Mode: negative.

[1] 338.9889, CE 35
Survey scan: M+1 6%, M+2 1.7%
70.0955	4
70.0978	4
73.0423	4
78.9588	48 (O3P-)
82.0073	3
87.1098	4
96.9693	100 (H2O4P-)
138.9801	4 (C2H4O5P-)
158.9247	5
176.9356	7
241.0117	9 (C6H10O8P- (H3PO4 lost))
338.9888	6 (precursor)
Interpretation: Likely formula C6H14O12P2 ([M-H]-, ion C6H13O12P2-). Likely class: Organooxygen compounds. Eluted at 3.1 min.
Chance of each structure for C6H14O12P2 [M-H]-: Fosfructose, O=P(O)(O)OCC1OC(O)(COP(=O)(O)O)C(O)C1O, p=0.30 | 1,6-di-O-phosphono-fructose, O=C(COP(=O)(O)O)C(O)C(O)C(O)COP(=O)(O)O, p=0.14 | Fructose 2,6-bisphosphate, O=P(O)(O)OCC1OC(CO)(OP(=O)(O)O)C(O)C1O, p=0.13 | not listed, p=0.43

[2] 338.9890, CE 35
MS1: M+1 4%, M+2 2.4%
51.9848	3
55.0061	4
78.9587	39 (O3P-)
96.9693	100 (H2O4P-)
103.1279	4
115.1054	4
138.9799	5 (C2H4O5P-)
158.9252	7
176.9356	6
241.0119	6 (C6H10O8P- (H3PO4 lost))
292.9814	4
300.0562	4
335.2685	5
338.9885	7 (precursor)
Interpretation: Likely formula C6H14O12P2 ([M-H]-, ion C6H13O12P2-). Likely class: Organooxygen compounds. Eluted at 3.2 min.
Chance of each structure for C6H14O12P2 [M-H]-: Fosfructose, O=P(O)(O)OCC1OC(O)(COP(=O)(O)O)C(O)C1O, p=0.30 | 1,6-di-O-phosphono-fructose, O=C(COP(=O)(O)O)C(O)C(O)C(O)COP(=O)(O)O, p=0.14 | Fructose 2,6-bisphosphate, O=P(O)(O)OCC1OC(CO)(OP(=O)(O)O)C(O)C1O, p=0.13 | not listed, p=0.43

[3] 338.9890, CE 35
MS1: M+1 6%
60.0603	4
64.0160	4
78.9588	35 (O3P-)
92.8809	4
96.9693	100 (H2O4P-)
158.9250	7
241.0121	6 (C6H10O8P- (H3PO4 lost))
275.1722	4
338.9879	6 (precursor)
Interpretation: Likely formula C6H14O12P2 ([M-H]-, ion C6H13O12P2-). Likely class: Organooxygen compounds. Eluted at 3.3 min.
Chance of each structure for C6H14O12P2 [M-H]-: Fosfructose, O=P(O)(O)OCC1OC(O)(COP(=O)(O)O)C(O)C1O, p=0.30 | 1,6-di-O-phosphono-fructose, O=C(COP(=O)(O)O)C(O)C(O)C(O)COP(=O)(O)O, p=0.14 | Fructose 2,6-bisphosphate, O=P(O)(O)OCC1OC(CO)(OP(=O)(O)O)C(O)C1O, p=0.13 | not listed, p=0.43

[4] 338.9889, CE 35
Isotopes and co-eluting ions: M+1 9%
78.9587	37 (O3P-)
96.9693	100 (H2O4P-)
112.9717	4
150.9794	4 (C3H4O5P-)
158.9246	7
160.0315	5
241.0117	9 (C6H10O8P- (H3PO4 lost))
241.1441	4
261.8040	4
282.7840	4
323.1727	4
330.7794	4
338.9889	9 (precursor)
Interpretation: Likely formula C6H14O12P2 ([M-H]-, ion C6H13O12P2-). Eluted at 3.3 min.
Chance of each structure for C6H14O12P2 [M-H]-: Fosfructose, O=P(O)(O)OCC1OC(O)(COP(=O)(O)O)C(O)C1O, p=0.30 | 1,6-di-O-phosphono-fructose, O=C(COP(=O)(O)O)C(O)C(O)C(O)COP(=O)(O)O, p=0.14 | Fructose 2,6-bisphosphate, O=P(O)(O)OCC1OC(CO)(OP(=O)(O)O)C(O)C1O, p=0.13 | not listed, p=0.43

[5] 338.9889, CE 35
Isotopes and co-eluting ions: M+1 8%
65.8955	5
71.9140	4
78.9587	40 (O3P-)
96.9693	100 (H2O4P-)
102.0724	5
102.1155	5
158.9251	7
168.9901	5 (C3H6O6P-)
241.0119	8 (C6H10O8P- (H3PO4 lost))
338.9855	6 (precursor)
Interpretation: Likely formula C6H14O12P2 ([M-H]-, ion C6H13O12P2-). Likely class: Organooxygen compounds. Eluted at 3.4 min.
Chance of each structure for C6H14O12P2 [M-H]-: Fosfructose, O=P(O)(O)OCC1OC(O)(COP(=O)(O)O)C(O)C1O, p=0.30 | 1,6-di-O-phosphono-fructose, O=C(COP(=O)(O)O)C(O)C(O)C(O)COP(=O)(O)O, p=0.14 | Fructose 2,6-bisphosphate, O=P(O)(O)OCC1OC(CO)(OP(=O)(O)O)C(O)C1O, p=0.13 | not listed, p=0.43

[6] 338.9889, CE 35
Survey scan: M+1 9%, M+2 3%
78.9587	39 (O3P-)
96.9693	100 (H2O4P-)
112.9330	4
136.1564	4
158.9251	7
174.0104	4
239.0751	4
241.0116	6 (C6H10O8P- (H3PO4 lost))
290.6988	4
338.9883	5 (precursor)
Interpretation: Likely formula C6H14O12P2 ([M-H]-, ion C6H13O12P2-). Likely class: Organooxygen compounds. Eluted at 3.5 min.
Chance of each structure for C6H14O12P2 [M-H]-: Fosfructose, O=P(O)(O)OCC1OC(O)(COP(=O)(O)O)C(O)C1O, p=0.30 | 1,6-di-O-phosphono-fructose, O=C(COP(=O)(O)O)C(O)C(O)C(O)COP(=O)(O)O, p=0.14 | Fructose 2,6-bisphosphate, O=P(O)(O)OCC1OC(CO)(OP(=O)(O)O)C(O)C1O, p=0.13 | not listed, p=0.43

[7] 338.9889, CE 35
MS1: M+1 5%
60.9995	4
78.9587	40 (O3P-)
96.9693	100 (H2O4P-)
98.1326	5
192.0157	5
236.9116	4
241.0107	7 (C6H10O8P- (H3PO4 lost))
254.8062	4
267.3157	5
338.9868	7 (precursor)
Interpretation: Likely formula C6H14O12P2 ([M-H]-, ion C6H13O12P2-). Eluted at 3.6 min.
Chance of each structure for C6H14O12P2 [M-H]-: Fosfructose, O=P(O)(O)OCC1OC(O)(COP(=O)(O)O)C(O)C1O, p=0.30 | 1,6-di-O-phosphono-fructose, O=C(COP(=O)(O)O)C(O)C(O)C(O)COP(=O)(O)O, p=0.14 | Fructose 2,6-bisphosphate, O=P(O)(O)OCC1OC(CO)(OP(=O)(O)O)C(O)C1O, p=0.13 | not listed, p=0.43

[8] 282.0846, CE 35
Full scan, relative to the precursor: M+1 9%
53.8952	23
55.9156	24
61.9879	58
133.0151	53
150.0417	100 (C5H4N5O-)
179.1818	25
282.0844	58 (precursor)
Interpretation: Ion formula C10H12N5O5-; adduct and structure open. Eluted at 3.7 min.

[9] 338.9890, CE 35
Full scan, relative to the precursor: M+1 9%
59.0439	5
78.9588	47 (O3P-)
96.9693	100 (H2O4P-)
97.0734	6
158.9249	11
166.8982	6
176.9351	8
216.9509	7
241.0108	9 (C6H10O8P- (H3PO4 lost))
282.8897	7
338.9892	8 (precursor)
Interpretation: Likely formula C6H14O12P2 ([M-H]-, ion C6H13O12P2-). Likely class: Organooxygen compounds. Eluted at 3.7 min.
Chance of each structure for C6H14O12P2 [M-H]-: Fosfructose, O=P(O)(O)OCC1OC(O)(COP(=O)(O)O)C(O)C1O, p=0.30 | 1,6-di-O-phosphono-fructose, O=C(COP(=O)(O)O)C(O)C(O)C(O)COP(=O)(O)O, p=0.14 | Fructose 2,6-bisphosphate, O=P(O)(O)OCC1OC(CO)(OP(=O)(O)O)C(O)C1O, p=0.13 | not listed, p=0.43

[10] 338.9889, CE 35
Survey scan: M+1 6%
78.9587	39 (O3P-)
96.9693	100 (H2O4P-)
135.0306	8 (C4H7O5-)
138.9804	6 (C2H4O5P-)
158.9251	9
169.1779	6
175.0722	6
250.9217	5
266.9980	7
338.9889	7 (precursor)
Interpretation: Likely formula C6H14O12P2 ([M-H]-, ion C6H13O12P2-). Likely class: Organooxygen compounds. Eluted at 3.8 min.
Chance of each structure for C6H14O12P2 [M-H]-: Fosfructose, O=P(O)(O)OCC1OC(O)(COP(=O)(O)O)C(O)C1O, p=0.30 | 1,6-di-O-phosphono-fructose, O=C(COP(=O)(O)O)C(O)C(O)C(O)COP(=O)(O)O, p=0.14 | Fructose 2,6-bisphosphate, O=P(O)(O)OCC1OC(CO)(OP(=O)(O)O)C(O)C1O, p=0.13 | not listed, p=0.43

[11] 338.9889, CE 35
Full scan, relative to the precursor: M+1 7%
56.9947	9
73.9744	7
78.9587	42 (O3P-)
88.9544	7
96.9693	100 (H2O4P-)
139.8559	7
150.0005	8
176.9353	7
Interpretation: Likely formula C6H14O12P2 ([M-H]-, ion C6H13O12P2-). Eluted at 3.9 min.
Chance of each structure for C6H14O12P2 [M-H]-: Fosfructose, O=P(O)(O)OCC1OC(O)(COP(=O)(O)O)C(O)C1O, p=0.30 | 1,6-di-O-phosphono-fructose, O=C(COP(=O)(O)O)C(O)C(O)C(O)COP(=O)(O)O, p=0.14 | Fructose 2,6-bisphosphate, O=P(O)(O)OCC1OC(CO)(OP(=O)(O)O)C(O)C1O, p=0.13 | not listed, p=0.43

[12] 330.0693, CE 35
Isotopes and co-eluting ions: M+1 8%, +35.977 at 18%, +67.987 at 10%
61.9881	100
76.0403	6 (C2H6NO2-)
150.0416	21 (C5H4N5O-)
151.0451	6
178.0726	5
284.0890	7
Interpretation: Level 4: C10H12N5O8-. Eluted at 4.0 min.

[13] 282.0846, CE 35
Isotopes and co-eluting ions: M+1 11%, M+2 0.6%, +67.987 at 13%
61.9879	2
63.9731	1
82.0405	2 (C3H4N3-)
107.0359	5 (C4H3N4-)
108.0199	5 (C4H2N3O-)
126.0305	8 (C4H4N3O2-)
133.0152	34
144.9154	1
150.0418	100 (C5H4N5O- (piece *n1cnc2c(=O)nc(N)[nH]c21))
151.0265	1
175.8367	1
183.1797	1
184.9169	1
282.0839	11 (precursor)
Interpretation: [M-H]-, C10H13N5O5, Nc1nc(=O)c2ncn(C3OC(CO)C(O)C3O)c2[nH]1, Guanosine [level 2]. Eluted at 4.0 min.

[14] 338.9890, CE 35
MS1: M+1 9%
58.0218	8
78.9588	44 (O3P-)
96.9693	100 (H2O4P-)
178.2130	7
241.0117	10 (C6H10O8P- (H3PO4 lost))
Interpretation: Likely formula C6H14O12P2 ([M-H]-, ion C6H13O12P2-). Likely class: Organooxygen compounds. Eluted at 4.1 min.
Chance of each structure for C6H14O12P2 [M-H]-: Fosfructose, O=P(O)(O)OCC1OC(O)(COP(=O)(O)O)C(O)C1O, p=0.30 | 1,6-di-O-phosphono-fructose, O=C(COP(=O)(O)O)C(O)C(O)C(O)COP(=O)(O)O, p=0.14 | Fructose 2,6-bisphosphate, O=P(O)(O)OCC1OC(CO)(OP(=O)(O)O)C(O)C1O, p=0.13 | not listed, p=0.43

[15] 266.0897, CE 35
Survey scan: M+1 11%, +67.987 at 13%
61.9881	18
107.0360	4
108.0200	12 (C4H2N3O-)
126.0305	6 (C4H4N3O2-)
129.9757	4
133.0153	38
134.0355	4 (C6H4N3O-)
135.0308	6 (C5H3N4O-)
150.0418	100 (C5H4N5O-)
176.0574	10 (C7H6N5O- (C3H6O3 lost))
184.8764	5
185.8844	3
219.8452	43
266.0894	38 (precursor)
Interpretation: Ion formula C10H12N5O4-; adduct and structure open. Eluted at 4.1 min.

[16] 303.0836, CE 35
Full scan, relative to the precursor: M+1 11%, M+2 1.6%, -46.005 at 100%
59.0074	5
101.9407	36
124.0399	17 (C6H6NO2-)
125.0353	45 (C5H5N2O2-)
142.0571	6
145.9305	48
146.9381	7
167.0457	22 (C7H7N2O3-)
253.9853	5
257.0777	100 (C10H13N2O6- (CH2O2 lost))
268.8997	5
Interpretation: Ion formula C11H15N2O8-; adduct and structure open. Eluted at 4.2 min.

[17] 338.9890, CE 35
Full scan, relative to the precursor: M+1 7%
53.0151	7
54.0614	6
78.9588	41 (O3P-)
81.0822	6
85.0517	6
93.8584	6
96.9693	100 (H2O4P-)
99.9710	7
143.9987	6
241.0108	7 (C6H10O8P- (H3PO4 lost))
Interpretation: Likely formula C6H14O12P2 ([M-H]-, ion C6H13O12P2-). Eluted at 4.2 min.
Chance of each structure for C6H14O12P2 [M-H]-: Fosfructose, O=P(O)(O)OCC1OC(O)(COP(=O)(O)O)C(O)C1O, p=0.30 | 1,6-di-O-phosphono-fructose, O=C(COP(=O)(O)O)C(O)C(O)C(O)COP(=O)(O)O, p=0.14 | Fructose 2,6-bisphosphate, O=P(O)(O)OCC1OC(CO)(OP(=O)(O)O)C(O)C1O, p=0.13 | not listed, p=0.43

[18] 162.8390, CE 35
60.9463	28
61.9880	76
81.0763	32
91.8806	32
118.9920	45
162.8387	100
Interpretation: Unknown. Eluted at 4.7 min.

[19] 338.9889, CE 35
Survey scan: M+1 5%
63.9370	10
78.9586	44 (O3P-)
96.9693	100 (H2O4P-)
105.8927	10
149.9889	13
150.0043	11
150.0254	12
171.9917	11
Interpretation: Likely formula C6H14O12P2 ([M-H]-, ion C6H13O12P2-). Likely class: Organooxygen compounds. Eluted at 4.8 min.
Chance of each structure for C6H14O12P2 [M-H]-: Fosfructose, O=P(O)(O)OCC1OC(O)(COP(=O)(O)O)C(O)C1O, p=0.28 | 1,6-di-O-phosphono-fructose, O=C(COP(=O)(O)O)C(O)C(O)C(O)COP(=O)(O)O, p=0.16 | Fructose 2,6-bisphosphate, O=P(O)(O)OCC1OC(CO)(OP(=O)(O)O)C(O)C1O, p=0.10 | Glucose-1,6-diphosphate, O=P(O)(O)OCC1OC(OP(=O)(O)O)C(O)C(O)C1O, p=0.10 | O=CC(O)(COP(=O)(O)O)C(O)C(O)COP(=O)(O)O, p=0.06 | not listed, p=0.30

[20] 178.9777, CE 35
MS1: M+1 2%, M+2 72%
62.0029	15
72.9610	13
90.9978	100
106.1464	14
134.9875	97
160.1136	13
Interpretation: Unknown. Eluted at 4.9 min.

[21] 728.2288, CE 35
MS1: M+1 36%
61.9880	28
114.0522	15
128.0351	100 (C5H6NO3-)
146.0454	26 (C5H8NO4-)
146.9654	22
164.0348	22 (C8H6NO3-)
176.0571	42
239.0679	16
275.0674	35
475.0927	16
635.9716	17
728.2270	65 (precursor)
Interpretation: Ion formula C30H34N9O13-; adduct and structure open. Likely class: Carboxylic acids and derivatives. Eluted at 5.4 min.

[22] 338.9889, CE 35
58.8899	15
78.9587	41 (O3P-)
96.9693	100 (H2O4P-)
203.0824	40
214.9579	16
225.0641	21
293.8733	23
Interpretation: Likely formula C6H14O12P2 ([M-H]-, ion C6H13O12P2-). Likely class: Organooxygen compounds. Eluted at 5.5 min.
Chance of each structure for C6H14O12P2 [M-H]-: Fructose 2,6-bisphosphate, O=P(O)(O)OCC1OC(CO)(OP(=O)(O)O)C(O)C1O, p=0.30 | 1,6-di-O-phosphono-fructose, O=C(COP(=O)(O)O)C(O)C(O)C(O)COP(=O)(O)O, p=0.18 | Fosfructose, O=P(O)(O)OCC1OC(O)(COP(=O)(O)O)C(O)C1O, p=0.15 | O=C(C(CO)OP(=O)(O)O)C(O)C(O)COP(=O)(O)O, p=0.07 | O=P(O)(O)OCC1OC(O)C(O)C(OP(=O)(O)O)C1O, p=0.06 | not listed, p=0.24

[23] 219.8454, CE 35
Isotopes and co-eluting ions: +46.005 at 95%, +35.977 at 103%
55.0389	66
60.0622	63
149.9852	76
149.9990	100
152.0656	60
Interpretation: Not annotated. Eluted at 5.5 min.

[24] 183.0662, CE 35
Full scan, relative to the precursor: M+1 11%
97.0653	37 (C6H9O- (C3H2O3 lost))
107.9259	23
110.0368	55 (C6H6O2-•)
121.0653	52 (C8H9O- (CH2O3 lost))
124.0526	31 (C7H8O2-•)
139.0759	100 (C8H11O2- (CO2 lost))
166.0129	23
Interpretation: Likely formula C9H12O4 ([M-H]-, ion C9H11O4-). Eluted at 5.9 min.

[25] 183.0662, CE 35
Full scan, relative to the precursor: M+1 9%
79.9892	22
87.8916	23
97.0654	55 (C6H9O- (C3H2O3 lost))
110.0369	38 (C6H6O2-•)
121.0655	54 (C8H9O- (CH2O3 lost))
124.0527	36 (C7H8O2-•)
139.0761	100 (C8H11O2- (CO2 lost))
Interpretation: Likely formula C9H12O4 ([M-H]-, ion C9H11O4-). Eluted at 6.0 min.

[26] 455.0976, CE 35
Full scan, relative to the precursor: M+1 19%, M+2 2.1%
61.9403	3
61.9879	4
78.9588	53 (O3P- metaphosphate)
96.9693	100 (H2O4P- dihydrogen phosphate)
138.9800	5 (C2H4O5P-)
199.0012	8 (C4H8O7P- (piece *C(O)C(O)C(O)COP(=O)(O)O))
212.0827	6 (C12H10N3O-)
213.0167	15 (C5H10O7P- (piece *CC(O)C(O)C(O)COP(=O)(O)O))
219.7510	2
236.9320	2
239.0739	3
241.0730	7 (C12H9N4O2- (piece *n1c2nc(=O)[nH]c(=O)c-2nc2cc(C)c(C)cc21))
255.0886	8 (C13H11N4O2- (piece *Cn1c2nc(=O)[nH]c(=O)c-2nc2cc(C)c(C)cc21))
455.0976	36 (precursor)
Interpretation: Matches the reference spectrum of flavin mononucleotide. Formula C17H21N4O9P, ion [M-H]-, structure Cc1cc2nc3c(=O)[nH]c(=O)nc-3n(CC(O)C(O)C(O)COP(=O)(O)O)c2cc1C. (Nucleosides, nucleotides, and analogues > Flavin nucleotides). Eluted at 6.7 min.

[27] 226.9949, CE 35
64.0575	19
92.9952	72 (C3F3-)
102.9883	43
130.9832	96
140.1484	15
142.9924	100 (C4F5- (CH2F2O2 lost))
158.9784	41
162.9986	60 (C4HF6- (CHFO2 lost))
181.1521	16
Interpretation: Ion formula C5H2F7O2-; adduct and structure open. Eluted at 7.0 min.

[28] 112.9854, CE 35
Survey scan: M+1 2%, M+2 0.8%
68.9955	100 (CF3- (CO2 lost))
69.0341	2
84.9903	3
112.9852	2 (precursor)
Interpretation: Ion formula C2F3O2-; adduct and structure open. Likely class: Carboxylic acids and derivatives. Possibly formed in the source. Eluted at 7.7 min.

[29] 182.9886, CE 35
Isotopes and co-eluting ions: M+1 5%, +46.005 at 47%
68.9954	100 (CF3-)
112.9851	58 (C2F3O2- (CHF3 lost))
118.1052	21
131.1218	20
Interpretation: Ion formula C3HF6O2-; adduct and structure open. Eluted at 7.8 min.

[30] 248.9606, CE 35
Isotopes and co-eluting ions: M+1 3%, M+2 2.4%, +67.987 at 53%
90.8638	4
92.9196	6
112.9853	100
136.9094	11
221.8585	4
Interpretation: No confident match or formula. Eluted at 7.9 min.

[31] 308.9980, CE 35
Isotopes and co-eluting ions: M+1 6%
50.0254	5
53.9200	5
61.9879	5
104.9533	14
117.8434	5
149.9789	9
149.9996	9
150.0061	6
150.0132	5
178.9645	6
182.9871	9 (C6F5O-)
204.9892	100
224.9957	28 (C6H3F5NaO2- (CH2F2O2 lost))
296.2485	5
Interpretation: Likely formula C6H5F7O2 ([M-H+HCOONa]-, ion C7H5F7NaO4-). This ion alone may not settle the call. Eluted at 8.0 min.

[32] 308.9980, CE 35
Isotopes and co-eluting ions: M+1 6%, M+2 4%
55.9957	4
61.9880	5
104.9533	14
154.9919	9
204.9891	100
220.9837	6
224.9954	23 (C6H3F5NaO2- (CH2F2O2 lost))
Interpretation: Likely formula C6H5F7O2 ([M-H+HCOONa]-, ion C7H5F7NaO4-). This ion alone may not settle the call. Eluted at 8.1 min.

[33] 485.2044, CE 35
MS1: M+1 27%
61.9879	14
64.9111	7
109.0293	9 (C6H5O2-)
129.9754	10
192.0663	16 (C10H10NO3-)
248.2967	7
266.1503	29 (C13H20N3O3-)
292.1295	11 (C14H18N3O4-)
305.1610	14
331.1775	10 (C17H23N4O3-)
349.1878	64 (C17H25N4O4-)
424.0677	8
467.1927	9 (C24H27N4O6- (H2O lost))
485.2038	100 (precursor)
Interpretation: Ion formula C24H29N4O7-; adduct and structure open. Likely class: Benzene and substituted derivatives. Eluted at 8.2 min.

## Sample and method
Organism: Vibrio cholerae
Instrument: Thermo Fusion Orbitrap
Study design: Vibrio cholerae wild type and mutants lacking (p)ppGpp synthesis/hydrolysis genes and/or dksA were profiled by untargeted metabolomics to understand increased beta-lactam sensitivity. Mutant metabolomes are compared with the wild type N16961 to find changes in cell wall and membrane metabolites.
Sample metadata: material: bacterial cells; strain: N16961 background; method: rp neg; factor: mutanat; sample source: Bacterial origin
Dataset: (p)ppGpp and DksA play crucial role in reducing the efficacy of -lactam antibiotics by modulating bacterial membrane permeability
